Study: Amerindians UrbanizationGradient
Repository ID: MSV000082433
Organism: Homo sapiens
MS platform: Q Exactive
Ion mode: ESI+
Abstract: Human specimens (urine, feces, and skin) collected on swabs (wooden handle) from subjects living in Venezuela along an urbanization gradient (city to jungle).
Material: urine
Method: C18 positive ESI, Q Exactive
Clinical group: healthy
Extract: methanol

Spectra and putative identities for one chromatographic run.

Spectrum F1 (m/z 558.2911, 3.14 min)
m/z: 85.029 I: 7 annotation: C4H5O2+
m/z: 141.018 I: 15 annotation: C6H5O4+
m/z: 147.117 I: 4 annotation: C11H15+
m/z: 149.133 I: 17 annotation: C11H17+
m/z: 225.164 I: 5 annotation: C17H21+
m/z: 243.174 I: 7 annotation: C17H23O+
m/z: 253.195 I: 4 annotation: C19H25+
m/z: 269.190 I: 7 annotation: C19H25O+
m/z: 271.205 I: 6 annotation: C19H27O+
m/z: 293.189 I: 5 annotation: C21H25O+
m/z: 299.200 I: 8 annotation: C20H27O2+
m/z: 311.200 I: 14
m/z: 317.211 I: 5 annotation: C20H29O3+
m/z: 329.211 I: 49 annotation: C21H29O3+
m/z: 347.222 I: 100 annotation: C21H31O4+
m/z: 348.226 I: 7
m/z: 365.232 I: 18 annotation: C21H33O5+
m/z: 382.259 I: 7 annotation: C21H36NO5+
Interpretation: Likely formula C27H40O11 ([M+NH4]+, ion C27H44NO11+). Class: Steroids and steroid derivatives.
Possible structures for C27H40O11 [M+NH4]+ (probability): CC12CCC(OC3OC(C(=O)O)C(O)C(O)C3O)CC1CCC1C2C(=O)CC2(C)C1CCC2(O)C(=O)CO: 0.30; CC12CCC(O)CC1CCC1C2C(=O)CC2(C)C1CCC2(O)C(=O)COC1OC(C(=O)O)C(O)C(O)C1O: 0.19; something else: 0.51

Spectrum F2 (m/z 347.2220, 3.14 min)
m/z: 85.029 I: 39 annotation: C4H5O2+
m/z: 93.070 I: 15 annotation: C7H9+
m/z: 107.049 I: 19 annotation: C7H7O+
m/z: 107.086 I: 14 annotation: C8H11+
m/z: 121.065 I: 16 annotation: C8H9O+
m/z: 149.133 I: 41 annotation: C11H17+
m/z: 151.075 I: 40 annotation: C9H11O2+
m/z: 159.081 I: 14 annotation: C11H11O+
m/z: 177.091 I: 17 annotation: C11H13O2+
m/z: 203.107 I: 18 annotation: C13H15O2+
m/z: 225.164 I: 17 annotation: C17H21+
m/z: 243.174 I: 20 annotation: C17H23O+
m/z: 269.191 I: 13 annotation: C19H25O+ (loss of C2H6O3)
m/z: 299.200 I: 14 annotation: C20H27O2+ (loss of CH4O2)
m/z: 311.164 I: 17
m/z: 311.200 I: 27 annotation: C21H27O2+ (loss of 2 H2O)
m/z: 329.211 I: 51 annotation: C21H29O3+ (loss of H2O)
m/z: 347.222 I: 100 annotation: C21H31O4+ precursor
Interpretation: Ion formula C21H31O4+; adduct and structure open.

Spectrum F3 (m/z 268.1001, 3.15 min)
m/z: 56.050 I: 34 annotation: C3H6N+
m/z: 61.011 I: 8 annotation: C2H5S+
m/z: 91.054 I: 70 annotation: C7H7+
m/z: 104.053 I: 100 annotation: C4H10NS+
m/z: 133.032 I: 36 annotation: C5H9O2S+
m/z: 149.060 I: 6
m/z: 150.058 I: 80 annotation: C5H12NO2S+
m/z: 165.055 I: 55
m/z: 166.058 I: 11
m/z: 174.091 I: 24 annotation: C11H12NO+ (loss of C2H6O2S)
m/z: 189.091 I: 5
m/z: 193.050 I: 23
m/z: 194.053 I: 6
m/z: 203.107 I: 7
m/z: 207.102 I: 14
m/z: 211.060 I: 18
m/z: 220.097 I: 43 annotation: C12H14NO3+ (loss of CH4S)
m/z: 222.095 I: 10 annotation: C12H16NOS+ (loss of CH2O2)
Interpretation: Level 3: C13H17NO3S | [M+H]+ | CSCCC(NC(=O)Cc1ccccc1)C(=O)O or isomer

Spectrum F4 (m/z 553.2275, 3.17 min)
m/z: 137.060 I: 43 annotation: C8H9O2+
m/z: 151.075 I: 80 annotation: C9H11O2+
m/z: 153.091 I: 7 annotation: C9H13O2+
m/z: 161.060 I: 7 annotation: C10H9O2+
m/z: 163.075 I: 14 annotation: C10H11O2+
m/z: 165.091 I: 18 annotation: C10H13O2+
m/z: 177.091 I: 35 annotation: C11H13O2+
m/z: 179.070 I: 7 annotation: C10H11O3+
m/z: 179.107 I: 5 annotation: C11H15O2+
m/z: 189.091 I: 52 annotation: C12H13O2+
m/z: 191.107 I: 13 annotation: C12H15O2+
m/z: 203.107 I: 66 annotation: C13H15O2+
m/z: 207.102 I: 12 annotation: C12H15O3+
m/z: 221.117 I: 16 annotation: C13H17O3+
m/z: 341.175 I: 100 annotation: C21H25O4+
m/z: 342.179 I: 7
m/z: 359.186 I: 37 annotation: C21H27O5+
m/z: 365.176 I: 6
Interpretation: Likely formula C27H36O12 ([M+H]+, ion C27H37O12+).

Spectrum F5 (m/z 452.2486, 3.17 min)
m/z: 71.086 I: 12 annotation: C5H11+
m/z: 81.070 I: 6 annotation: C6H9+
m/z: 85.101 I: 15 annotation: C6H13+
m/z: 93.070 I: 7 annotation: C7H9+
m/z: 95.086 I: 11 annotation: C7H11+
m/z: 99.080 I: 20 annotation: C6H11O+
m/z: 107.086 I: 6 annotation: C8H11+
m/z: 113.096 I: 31 annotation: C7H13O+
m/z: 121.101 I: 10 annotation: C9H13+
m/z: 139.112 I: 27 annotation: C9H15O+
m/z: 141.018 I: 12 annotation: C6H5O4+
m/z: 163.148 I: 9 annotation: C12H19+
m/z: 177.164 I: 7 annotation: C13H21+
m/z: 187.148 I: 13 annotation: C14H19+
m/z: 205.159 I: 27 annotation: C14H21O+
m/z: 223.169 I: 100 annotation: C14H23O2+
m/z: 241.180 I: 23 annotation: C14H25O3+
m/z: 259.190 I: 9 annotation: C14H27O4+
Interpretation: Likely formula C20H34O10 ([M+NH4]+, ion C20H38NO10+).

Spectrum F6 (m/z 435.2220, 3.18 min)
m/z: 71.086 I: 21 annotation: C5H11+
m/z: 81.070 I: 10 annotation: C6H9+
m/z: 85.101 I: 24 annotation: C6H13+
m/z: 93.070 I: 12 annotation: C7H9+
m/z: 95.086 I: 17 annotation: C7H11+
m/z: 99.080 I: 32 annotation: C6H11O+
m/z: 107.086 I: 13 annotation: C8H11+
m/z: 109.101 I: 10 annotation: C8H13+
m/z: 113.096 I: 45 annotation: C7H13O+
m/z: 121.101 I: 15 annotation: C9H13+
m/z: 139.112 I: 38 annotation: C9H15O+
m/z: 141.018 I: 14 annotation: C6H5O4+
m/z: 149.096 I: 9 annotation: C10H13O+
m/z: 163.148 I: 14 annotation: C12H19+
m/z: 187.148 I: 17 annotation: C14H19+
m/z: 205.159 I: 33 annotation: C14H21O+
m/z: 223.169 I: 100 annotation: C14H23O2+
m/z: 241.180 I: 13 annotation: C14H25O3+
Interpretation: Likely formula C20H34O10 ([M+H]+, ion C20H35O10+).

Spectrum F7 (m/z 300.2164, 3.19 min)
m/z: 60.081 I: 11 annotation: C3H10N+
m/z: 69.070 I: 11 annotation: C5H9+
m/z: 85.028 I: 100 annotation: C4H5O2+
m/z: 86.032 I: 2
m/z: 95.085 I: 1
m/z: 111.117 I: 11 annotation: C8H15+
m/z: 121.101 I: 2
m/z: 139.112 I: 16 annotation: C9H15O+
m/z: 144.102 I: 3
m/z: 157.122 I: 1
m/z: 171.065 I: 3
m/z: 241.143 I: 12 annotation: C13H21O4+ (loss of C3H9N)
m/z: 300.216 I: 29 annotation: C16H30NO4+ precursor
Interpretation: [M+H]+ of CAR 9:1, C16H29NO4 (rule-based lipid annotation).

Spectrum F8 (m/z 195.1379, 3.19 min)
m/z: 55.055 I: 22 annotation: C4H7+
m/z: 79.054 I: 27 annotation: C6H7+
m/z: 81.070 I: 27 annotation: C6H9+
m/z: 83.049 I: 100 annotation: C5H7O+
m/z: 83.086 I: 22 annotation: C6H11+
m/z: 93.070 I: 66 annotation: C7H9+
m/z: 95.086 I: 24 annotation: C7H11+
m/z: 107.086 I: 32 annotation: C8H11+ (loss of C4H8O2)
m/z: 111.044 I: 48 annotation: C6H7O2+ (loss of C6H12)
m/z: 121.028 I: 32
m/z: 121.065 I: 19 annotation: C8H9O+ (loss of C4H10O)
m/z: 125.060 I: 24 annotation: C7H9O2+ (loss of C5H10)
m/z: 131.086 I: 23 annotation: C10H11+ (loss of C2H8O2)
m/z: 135.080 I: 20 annotation: C9H11O+ (loss of C3H8O)
m/z: 135.117 I: 66 annotation: C10H15+ (loss of C2H4O2)
m/z: 149.133 I: 22 annotation: C11H17+ (loss of CH2O2)
m/z: 177.127 I: 34 annotation: C12H17O+ (loss of H2O)
m/z: 195.138 I: 66 annotation: C12H19O2+ precursor
Interpretation: Ion formula C12H19O2+; adduct and structure open.

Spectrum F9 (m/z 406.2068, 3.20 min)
m/z: 81.070 I: 5 annotation: C6H9+
m/z: 83.049 I: 10 annotation: C5H7O+
m/z: 93.070 I: 9 annotation: C7H9+
m/z: 95.086 I: 5 annotation: C7H11+
m/z: 97.065 I: 4 annotation: C6H9O+
m/z: 107.086 I: 5 annotation: C8H11+
m/z: 111.044 I: 25 annotation: C6H7O2+
m/z: 121.065 I: 5 annotation: C8H9O+
m/z: 133.101 I: 6 annotation: C10H13+
m/z: 135.117 I: 21 annotation: C10H15+
m/z: 139.075 I: 4 annotation: C8H11O2+
m/z: 149.133 I: 10 annotation: C11H17+
m/z: 159.117 I: 9 annotation: C12H15+
m/z: 167.143 I: 15 annotation: C11H19O+
m/z: 177.127 I: 19 annotation: C12H17O+
m/z: 195.138 I: 100 annotation: C12H19O2+
m/z: 196.141 I: 5
m/z: 213.149 I: 9 annotation: C12H21O3+
Interpretation: Likely formula C18H28O9 ([M+NH4]+, ion C18H32NO9+).

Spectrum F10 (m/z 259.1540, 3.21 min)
m/z: 67.055 I: 33 annotation: C5H7+
m/z: 71.086 I: 39 annotation: C5H11+
m/z: 81.070 I: 50 annotation: C6H9+
m/z: 85.101 I: 40 annotation: C6H13+
m/z: 93.070 I: 53 annotation: C7H9+
m/z: 95.086 I: 65 annotation: C7H11+
m/z: 99.080 I: 38 annotation: C6H11O+
m/z: 107.086 I: 42 annotation: C8H11+
m/z: 113.096 I: 47 annotation: C7H13O+
m/z: 121.101 I: 43 annotation: C9H13+
m/z: 135.117 I: 83 annotation: C10H15+
m/z: 139.112 I: 67 annotation: C9H15O+
m/z: 153.127 I: 75 annotation: C10H17O+
m/z: 171.138 I: 29 annotation: C10H19O2+ (loss of C3H4O3)
m/z: 195.138 I: 81 annotation: C12H19O2+ (loss of CH2O2 + H2O)
m/z: 205.159 I: 35
m/z: 223.133 I: 100 annotation: C13H19O3+ (loss of 2 H2O)
m/z: 223.168 I: 43
Interpretation: Likely formula C13H22O5 ([M+H]+, ion C13H23O5+).
Possible structures for C13H22O5 [M+H]+ (probability): 3-oxotridecanedioic acid, O=C(O)CCCCCCCCCC(=O)CC(=O)O (in silico): 0.09; 2-oxotridecanedioic acid, O=C(O)CCCCCCCCCCC(=O)C(=O)O: 0.05; something else: 0.86

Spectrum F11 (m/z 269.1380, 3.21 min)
m/z: 91.054 I: 27 annotation: C7H7+
m/z: 93.070 I: 17 annotation: C7H9+
m/z: 105.070 I: 25 annotation: C8H9+
m/z: 107.049 I: 36 annotation: C7H7O+
m/z: 111.044 I: 45 annotation: C6H7O2+
m/z: 121.065 I: 19 annotation: C8H9O+
m/z: 123.080 I: 17 annotation: C8H11O+
m/z: 129.055 I: 100 annotation: C6H9O3+
m/z: 131.086 I: 34 annotation: C10H11+
m/z: 133.065 I: 31 annotation: C9H9O+
m/z: 145.101 I: 45 annotation: C11H13+
m/z: 169.101 I: 22 annotation: C13H13+
m/z: 173.096 I: 36 annotation: C12H13O+ (loss of C2H8O4)
m/z: 187.112 I: 30 annotation: C13H15O+ (loss of CH6O4)
m/z: 191.107 I: 50 annotation: C12H15O2+ (loss of C2H6O3)
m/z: 215.107 I: 26 annotation: C14H15O2+ (loss of 3 H2O)
m/z: 233.117 I: 37 annotation: C14H17O3+ (loss of 2 H2O)
m/z: 251.128 I: 23 annotation: C14H19O4+ (loss of H2O)
Interpretation: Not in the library, but it fragments like Verrucarol (CC1=CC2OC3CC(O)C(C)(C2(CO)CC1)C31CO1) offset by +1.9793 = +O -CH2. 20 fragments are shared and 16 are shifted. So [M+H]+ of C14H20O5. Treat the relationship as a lead only.

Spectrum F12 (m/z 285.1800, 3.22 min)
m/z: 69.070 I: 18 annotation: C5H9+
m/z: 83.061 I: 8 annotation: C4H7N2+
m/z: 84.045 I: 22 annotation: C4H6NO+
m/z: 101.071 I: 10 annotation: C4H9N2O+
m/z: 111.044 I: 12 annotation: C6H7O2+
m/z: 129.055 I: 31 annotation: C6H9O3+
m/z: 129.066 I: 26 annotation: C5H9N2O2+
m/z: 130.050 I: 100 annotation: C5H8NO3+
m/z: 139.112 I: 23 annotation: C9H15O+
m/z: 147.076 I: 40 annotation: C5H11N2O3+
m/z: 156.138 I: 11 annotation: C9H18NO+
m/z: 173.096 I: 7 annotation: C12H13O+
m/z: 191.107 I: 16 annotation: C12H15O2+ (loss of C2H10N2O2)
m/z: 215.107 I: 9
m/z: 233.117 I: 14
m/z: 251.128 I: 23
m/z: 268.154 I: 8 annotation: C14H22NO4+ (loss of NH3)
m/z: 285.181 I: 20 annotation: C14H25N2O4+ precursor
Interpretation: Ion formula C14H25N2O4+; adduct and structure open.

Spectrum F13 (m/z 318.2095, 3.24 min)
m/z: 67.055 I: 17 annotation: C5H7+
m/z: 79.054 I: 11 annotation: C6H7+
m/z: 81.070 I: 37 annotation: C6H9+
m/z: 93.070 I: 21 annotation: C7H9+
m/z: 95.086 I: 32 annotation: C7H11+
m/z: 107.086 I: 21 annotation: C8H11+
m/z: 109.101 I: 19 annotation: C8H13+
m/z: 121.101 I: 26 annotation: C9H13+
m/z: 123.117 I: 16 annotation: C9H15+
m/z: 145.101 I: 9 annotation: C11H13+
m/z: 161.133 I: 19 annotation: C12H17+
m/z: 163.148 I: 100 annotation: C12H19+
m/z: 187.148 I: 32 annotation: C14H19+
m/z: 205.159 I: 24 annotation: C14H21O+
m/z: 223.170 I: 12 annotation: C14H23O2+ (loss of C2H9NOS)
m/z: 283.172 I: 16 annotation: C16H27O2S+ (loss of H2O + NH3)
m/z: 301.183 I: 34 annotation: C16H29O3S+ (loss of NH3)
m/z: 318.210 I: 15 annotation: C16H32NO3S+ precursor
Interpretation: Likely formula C16H28O3S ([M+NH4]+, ion C16H32NO3S+).

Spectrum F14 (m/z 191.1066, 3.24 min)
m/z: 67.055 I: 14 annotation: C5H7+
m/z: 79.054 I: 13 annotation: C6H7+
m/z: 91.054 I: 30 annotation: C7H7+
m/z: 97.065 I: 17 annotation: C6H9O+ (loss of C6H6O)
m/z: 107.049 I: 100 annotation: C7H7O+ (loss of C5H8O)
m/z: 117.070 I: 26 annotation: C9H9+ (loss of C3H6O2)
m/z: 129.070 I: 13 annotation: C10H9+ (loss of C2H6O2)
m/z: 130.065 I: 21
m/z: 131.086 I: 56 annotation: C10H11+ (loss of C2H4O2)
m/z: 145.065 I: 46 annotation: C10H9O+ (loss of C2H6O)
m/z: 145.101 I: 70 annotation: C11H13+ (loss of CH2O2)
m/z: 146.060 I: 15
m/z: 147.080 I: 19 annotation: C10H11O+ (loss of C2H4O)
m/z: 149.023 I: 76
m/z: 150.027 I: 13
m/z: 163.075 I: 13 annotation: C10H11O2+ (loss of C2H4)
m/z: 173.096 I: 38 annotation: C12H13O+ (loss of H2O)
m/z: 191.107 I: 76 annotation: C12H15O2+ precursor
Interpretation: Ion formula C12H15O2+; adduct and structure open. Possibly an in-source product of F11.

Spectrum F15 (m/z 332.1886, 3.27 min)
m/z: 81.070 I: 36 annotation: C6H9+
m/z: 93.070 I: 19 annotation: C7H9+
m/z: 95.086 I: 32 annotation: C7H11+
m/z: 107.086 I: 13 annotation: C8H11+
m/z: 121.065 I: 21 annotation: C8H9O+
m/z: 135.080 I: 19 annotation: C9H11O+
m/z: 149.133 I: 31 annotation: C11H17+
m/z: 159.117 I: 20 annotation: C12H15+
m/z: 173.133 I: 70 annotation: C13H17+
m/z: 183.117 I: 17 annotation: C14H15+
m/z: 191.143 I: 38 annotation: C13H19O+
m/z: 201.127 I: 46 annotation: C14H17O+
m/z: 209.154 I: 30 annotation: C13H21O2+
m/z: 219.138 I: 100 annotation: C14H19O2+
m/z: 237.149 I: 67 annotation: C14H21O3+ (loss of C2H9NOS)
m/z: 255.159 I: 85 annotation: C14H23O4+ (loss of C2H7NS)
m/z: 315.162 I: 38 annotation: C16H27O4S+ (loss of NH3)
m/z: 332.189 I: 22 annotation: C16H30NO4S+ precursor
Interpretation: Ion formula C16H30NO4S+; adduct and structure open.

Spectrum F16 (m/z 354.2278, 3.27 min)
m/z: 60.081 I: 23 annotation: C3H10N+
m/z: 67.055 I: 11 annotation: C5H7+
m/z: 69.034 I: 6 annotation: C4H5O+
m/z: 71.050 I: 30 annotation: C4H7O+
m/z: 79.054 I: 7 annotation: C6H7+
m/z: 81.070 I: 33 annotation: C6H9+
m/z: 85.029 I: 35 annotation: C4H5O2+
m/z: 91.054 I: 22 annotation: C7H7+
m/z: 93.070 I: 8 annotation: C7H9+
m/z: 105.070 I: 18 annotation: C8H9+
m/z: 107.086 I: 16 annotation: C8H11+
m/z: 109.101 I: 6 annotation: C8H13+
m/z: 129.055 I: 8 annotation: C6H9O3+
m/z: 133.101 I: 30 annotation: C10H13+
m/z: 144.102 I: 8 annotation: C7H14NO2+
m/z: 151.112 I: 24 annotation: C10H15O+
m/z: 213.076 I: 29 annotation: C10H13O5+
m/z: 354.228 I: 100 annotation: C19H32NO5+ precursor
Interpretation: [M+H]+ of CAR 12:3;O, C19H31NO5 (rule-based lipid annotation).

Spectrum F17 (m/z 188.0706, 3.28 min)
m/z: 81.070 I: 2
m/z: 83.086 I: 1
m/z: 95.086 I: 2
m/z: 100.076 I: 2
m/z: 119.036 I: 2
m/z: 123.080 I: 3
m/z: 128.049 I: 2
m/z: 129.070 I: 4
m/z: 131.086 I: 3
m/z: 136.046 I: 5
m/z: 145.052 I: 7
m/z: 146.060 I: 100 annotation: C9H8NO+ (loss of C2H2O)
m/z: 147.064 I: 5
m/z: 154.057 I: 4
m/z: 157.101 I: 2
m/z: 174.055 I: 46 annotation: C10H8NO2+ (loss of CH2)
m/z: 175.059 I: 2
m/z: 188.071 I: 42 annotation: C11H10NO2+ precursor
Interpretation: Ion formula C11H10NO2+; adduct and structure open.

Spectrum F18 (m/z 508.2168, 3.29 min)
m/z: 81.070 I: 3
m/z: 95.086 I: 3
m/z: 109.101 I: 3
m/z: 122.027 I: 3
m/z: 133.065 I: 99 annotation: C9H9O+
m/z: 137.060 I: 4 annotation: C8H9O2+
m/z: 145.065 I: 3
m/z: 147.081 I: 4
m/z: 175.076 I: 3
m/z: 177.091 I: 100 annotation: C11H13O2+
m/z: 178.095 I: 4
m/z: 203.107 I: 16 annotation: C13H15O2+
m/z: 297.148 I: 19 annotation: C19H21O3+
m/z: 313.216 I: 7 annotation: C21H29O2+
m/z: 331.226 I: 7 annotation: C21H31O3+
m/z: 332.229 I: 4
m/z: 351.090 I: 3
m/z: 447.346 I: 3
Interpretation: Likely formula C25H30O10 ([M+NH4]+, ion C25H34NO10+).

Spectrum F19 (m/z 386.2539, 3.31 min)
m/z: 60.081 I: 23 annotation: C3H10N+
m/z: 81.070 I: 12 annotation: C6H9+
m/z: 85.029 I: 87 annotation: C4H5O2+
m/z: 95.086 I: 14 annotation: C7H11+
m/z: 99.044 I: 6 annotation: C5H7O2+
m/z: 105.070 I: 5 annotation: C8H9+
m/z: 119.086 I: 6 annotation: C9H11+
m/z: 133.101 I: 6 annotation: C10H13+
m/z: 137.133 I: 7 annotation: C10H17+
m/z: 144.102 I: 6 annotation: C7H14NO2+
m/z: 147.117 I: 5 annotation: C11H15+
m/z: 161.133 I: 29 annotation: C12H17+
m/z: 171.117 I: 5 annotation: C13H15+
m/z: 179.143 I: 20 annotation: C12H19O+
m/z: 189.128 I: 6 annotation: C13H17O+
m/z: 207.138 I: 7 annotation: C13H19O2+
m/z: 327.180 I: 5 annotation: C17H27O6+ (loss of C3H9N)
m/z: 386.254 I: 100 annotation: C20H36NO6+ precursor
Interpretation: CAR 13:2;O2, C20H35NO6, [M+H]+; acylcarnitine by its class-specific fragments.

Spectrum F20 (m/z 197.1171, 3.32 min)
m/z: 67.055 I: 9 annotation: C5H7+
m/z: 81.070 I: 21 annotation: C6H9+
m/z: 91.054 I: 11 annotation: C7H7+
m/z: 93.070 I: 14 annotation: C7H9+
m/z: 95.086 I: 12 annotation: C7H11+
m/z: 105.070 I: 17 annotation: C8H9+ (loss of C3H8O3)
m/z: 107.086 I: 12 annotation: C8H11+ (loss of C3H6O3)
m/z: 109.101 I: 13 annotation: C8H13+ (loss of C3H4O3)
m/z: 123.117 I: 10 annotation: C9H15+ (loss of C2H2O3)
m/z: 133.101 I: 100 annotation: C10H13+ (loss of CH2O2 + H2O)
m/z: 135.117 I: 13 annotation: C10H15+ (loss of CH2O3)
m/z: 137.096 I: 18 annotation: C9H13O+ (loss of C2H4O2)
m/z: 137.133 I: 15
m/z: 151.112 I: 89 annotation: C10H15O+ (loss of CH2O2)
m/z: 161.096 I: 18 annotation: C11H13O+ (loss of 2 H2O)
m/z: 161.133 I: 10
m/z: 179.107 I: 35 annotation: C11H15O2+ (loss of H2O)
m/z: 197.116 I: 15 annotation: C11H17O3+ precursor
Interpretation: Likely formula C11H16O3 ([M+H]+, ion C11H17O3+).

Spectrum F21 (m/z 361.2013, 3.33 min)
m/z: 60.081 I: 6
m/z: 77.006 I: 12
m/z: 81.070 I: 10 annotation: C6H9+
m/z: 85.029 I: 43 annotation: C4H5O2+
m/z: 93.070 I: 10 annotation: C7H9+
m/z: 94.032 I: 13
m/z: 95.086 I: 7 annotation: C7H11+
m/z: 97.065 I: 6 annotation: C6H9O+
m/z: 105.070 I: 8 annotation: C8H9+
m/z: 107.086 I: 8 annotation: C8H11+
m/z: 121.065 I: 13 annotation: C8H9O+
m/z: 121.101 I: 13 annotation: C9H13+
m/z: 135.081 I: 6 annotation: C9H11O+
m/z: 145.101 I: 8 annotation: C11H13+
m/z: 163.112 I: 57 annotation: C11H15O+
m/z: 194.081 I: 5
m/z: 343.192 I: 7 annotation: C21H27O4+ (loss of H2O)
m/z: 361.202 I: 100 annotation: C21H29O5+ precursor
Interpretation: Likely formula C21H28O5 ([M+H]+, ion C21H29O5+).
Possible structures for C21H28O5 [M+H]+ (probability): Cortisone, CC12CCC(=O)C=C1CCC1C2C(=O)CC2(C)C1CCC2(O)C(=O)CO: 0.33; CC12CCC(=O)C=C1CCC1C2C(=O)CC2(C)C(C(=O)CO)CCC12O: 0.05; CC(=O)C1CCC2C3CCC4=CC(=O)C(O)(O)CC4(C)C3C(=O)CC12C: 0.05; something else: 0.57

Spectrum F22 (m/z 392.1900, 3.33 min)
m/z: 57.070 I: 6 annotation: C4H9+
m/z: 71.086 I: 9 annotation: C5H11+
m/z: 81.070 I: 5 annotation: C6H9+
m/z: 93.070 I: 5 annotation: C7H9+
m/z: 95.086 I: 7 annotation: C7H11+
m/z: 107.086 I: 4 annotation: C8H11+
m/z: 111.044 I: 21 annotation: C6H7O2+
m/z: 125.060 I: 5 annotation: C7H9O2+
m/z: 135.117 I: 10 annotation: C10H15+
m/z: 145.101 I: 8 annotation: C11H13+
m/z: 149.024 I: 46 annotation: C8H5O3+
m/z: 150.027 I: 5
m/z: 153.128 I: 4
m/z: 163.112 I: 11 annotation: C11H15O+
m/z: 167.034 I: 5 annotation: C8H7O4+
m/z: 181.123 I: 100 annotation: C11H17O2+
m/z: 182.126 I: 4
m/z: 199.133 I: 9 annotation: C11H19O3+
Interpretation: Likely formula C17H26O9 ([M+NH4]+, ion C17H30NO9+).

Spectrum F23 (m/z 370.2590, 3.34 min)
m/z: 60.081 I: 20 annotation: C3H10N+
m/z: 81.070 I: 20 annotation: C6H9+
m/z: 85.029 I: 57 annotation: C4H5O2+
m/z: 85.065 I: 10 annotation: C5H9O+
m/z: 93.070 I: 8 annotation: C7H9+
m/z: 95.086 I: 12 annotation: C7H11+
m/z: 99.081 I: 7 annotation: C6H11O+
m/z: 107.086 I: 13 annotation: C8H11+
m/z: 121.101 I: 10 annotation: C9H13+
m/z: 133.101 I: 20 annotation: C10H13+
m/z: 149.133 I: 9 annotation: C11H17+
m/z: 163.148 I: 28 annotation: C12H19+
m/z: 173.133 I: 10 annotation: C13H17+
m/z: 186.022 I: 8
m/z: 191.143 I: 9 annotation: C13H19O+
m/z: 209.154 I: 9 annotation: C13H21O2+
m/z: 353.248 I: 8
m/z: 370.259 I: 100 annotation: C20H36NO5+ precursor
Interpretation: [M+H]+ of CAR 13:2;O, C20H35NO5 (rule-based lipid annotation).

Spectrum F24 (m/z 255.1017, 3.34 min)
m/z: 81.070 I: 6
m/z: 85.029 I: 7
m/z: 93.070 I: 5 annotation: C7H9+
m/z: 95.049 I: 4 annotation: C6H7O+
m/z: 95.086 I: 4
m/z: 105.034 I: 71 annotation: C7H5O+
m/z: 105.070 I: 4
m/z: 107.086 I: 3
m/z: 109.101 I: 3
m/z: 121.065 I: 4 annotation: C8H9O+
m/z: 173.133 I: 4
m/z: 177.055 I: 12 annotation: C10H9O3+ (loss of C6H6)
m/z: 194.073 I: 6
m/z: 209.096 I: 100 annotation: C15H13O+ (loss of CH2O2)
m/z: 210.100 I: 6
m/z: 219.139 I: 5
m/z: 237.149 I: 5
m/z: 255.102 I: 16 annotation: C16H15O3+ precursor
Interpretation: [M+H]+ of C16H14O3. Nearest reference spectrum Ketoprofen, CC(C(=O)O)c1cccc(C(=O)c2ccccc2)c1; the fit is partial, so an isomer is as likely.

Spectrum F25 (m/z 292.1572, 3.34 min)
m/z: 69.070 I: 52 annotation: C5H9+
m/z: 81.070 I: 13 annotation: C6H9+
m/z: 83.086 I: 11 annotation: C6H11+
m/z: 93.070 I: 13 annotation: C7H9+
m/z: 95.086 I: 15 annotation: C7H11+
m/z: 97.065 I: 17 annotation: C6H9O+
m/z: 107.086 I: 17 annotation: C8H11+
m/z: 109.101 I: 9 annotation: C8H13+
m/z: 111.117 I: 13 annotation: C8H15+
m/z: 122.027 I: 34 annotation: C3H8NO2S+
m/z: 130.050 I: 22 annotation: C5H8NO3+
m/z: 135.117 I: 66 annotation: C10H15+
m/z: 143.089 I: 21 annotation: C8H15S+
m/z: 153.128 I: 100 annotation: C10H17O+
m/z: 164.038 I: 13 annotation: C5H10NO3S+
m/z: 171.138 I: 23 annotation: C10H19O2+
m/z: 187.115 I: 9 annotation: C10H19OS+
m/z: 275.131 I: 41 annotation: C13H23O4S+ (loss of NH3)
Interpretation: Ion formula C13H26NO4S+; adduct and structure open.

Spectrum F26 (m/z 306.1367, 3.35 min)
m/z: 55.018 I: 22 annotation: C3H3O+
m/z: 55.055 I: 13 annotation: C4H7+
m/z: 76.022 I: 49 annotation: C2H6NS+
m/z: 84.045 I: 13 annotation: C4H6NO+
m/z: 97.101 I: 18 annotation: C7H13+
m/z: 118.032 I: 81 annotation: C4H8NOS+
m/z: 125.096 I: 87 annotation: C8H13O+
m/z: 130.050 I: 20 annotation: C5H8NO3+
m/z: 146.027 I: 68 annotation: C5H8NO2S+
m/z: 149.096 I: 12 annotation: C10H13O+
m/z: 180.102 I: 100 annotation: C10H14NO2+
m/z: 181.106 I: 21
m/z: 200.111 I: 54 annotation: C10H18NOS+
m/z: 218.121 I: 11 annotation: C10H20NO2S+ (loss of C3H4O3)
m/z: 224.111 I: 15 annotation: C12H18NOS+ (loss of CH6O4)
m/z: 242.121 I: 16 annotation: C12H20NO2S+ (loss of CH2O2 + H2O)
m/z: 247.100 I: 11 annotation: C11H19O4S+ (loss of C2H5NO)
m/z: 260.131 I: 22 annotation: C12H22NO3S+ (loss of CH2O2)
Interpretation: Likely formula C13H23NO5S ([M+H]+, ion C13H24NO5S+). Class: Carboxylic acids and derivatives.

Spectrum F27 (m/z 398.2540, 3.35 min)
m/z: 60.081 I: 24 annotation: C3H10N+
m/z: 81.070 I: 10 annotation: C6H9+
m/z: 85.029 I: 72 annotation: C4H5O2+
m/z: 93.070 I: 9 annotation: C7H9+
m/z: 95.086 I: 11 annotation: C7H11+
m/z: 107.086 I: 10 annotation: C8H11+
m/z: 109.101 I: 7 annotation: C8H13+
m/z: 131.086 I: 11 annotation: C10H11+
m/z: 135.081 I: 8 annotation: C9H11O+
m/z: 144.102 I: 7 annotation: C7H14NO2+
m/z: 149.133 I: 8 annotation: C11H17+
m/z: 159.117 I: 8 annotation: C12H15+
m/z: 173.133 I: 29 annotation: C13H17+
m/z: 183.117 I: 8 annotation: C14H15+
m/z: 191.143 I: 9 annotation: C13H19O+
m/z: 201.128 I: 19 annotation: C14H17O+
m/z: 219.138 I: 13 annotation: C14H19O2+
m/z: 398.254 I: 100 annotation: C21H36NO6+ precursor
Interpretation: acylcarnitine; CAR 14:3;O2; C21H35NO6; [M+H]+.

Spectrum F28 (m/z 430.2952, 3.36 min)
m/z: 76.040 I: 100 annotation: C2H6NO2+
m/z: 81.070 I: 19 annotation: C6H9+
m/z: 105.070 I: 17 annotation: C8H9+
m/z: 107.086 I: 22 annotation: C8H11+
m/z: 121.101 I: 18 annotation: C9H13+
m/z: 131.086 I: 17 annotation: C10H11+
m/z: 133.101 I: 23 annotation: C10H13+
m/z: 145.101 I: 21 annotation: C11H13+
m/z: 147.117 I: 28 annotation: C11H15+
m/z: 158.082 I: 34 annotation: C7H12NO3+
m/z: 159.117 I: 54 annotation: C12H15+
m/z: 161.133 I: 37 annotation: C12H17+
m/z: 173.133 I: 43 annotation: C13H17+
m/z: 177.128 I: 20 annotation: C12H17O+
m/z: 319.242 I: 34 annotation: C24H31+
m/z: 337.253 I: 63 annotation: C24H33O+ (loss of C2H7NO3)
m/z: 412.285 I: 80 annotation: C26H38NO3+ (loss of H2O)
m/z: 430.295 I: 21 annotation: C26H40NO4+ precursor
Interpretation: Ion formula C26H40NO4+; adduct and structure open. Class: Steroids and steroid derivatives.

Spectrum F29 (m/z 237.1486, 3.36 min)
m/z: 79.054 I: 16 annotation: C6H7+
m/z: 81.070 I: 28 annotation: C6H9+
m/z: 91.054 I: 14 annotation: C7H7+
m/z: 93.070 I: 19 annotation: C7H9+
m/z: 95.086 I: 26 annotation: C7H11+
m/z: 107.086 I: 20 annotation: C8H11+
m/z: 109.101 I: 14 annotation: C8H13+
m/z: 111.044 I: 15 annotation: C6H7O2+
m/z: 121.065 I: 16 annotation: C8H9O+
m/z: 135.081 I: 85 annotation: C9H11O+
m/z: 150.008 I: 31
m/z: 159.117 I: 19 annotation: C12H15+ (loss of C2H6O3)
m/z: 173.133 I: 19 annotation: C13H17+ (loss of CH2O2 + H2O)
m/z: 177.128 I: 23 annotation: C12H17O+ (loss of C2H4O2)
m/z: 181.086 I: 100 annotation: C10H13O3+ (loss of C4H8)
m/z: 191.143 I: 19 annotation: C13H19O+ (loss of CH2O2)
m/z: 219.138 I: 23 annotation: C14H19O2+ (loss of H2O)
m/z: 237.148 I: 46 annotation: C14H21O3+ precursor
Interpretation: Ion formula C14H21O3+; adduct and structure open.
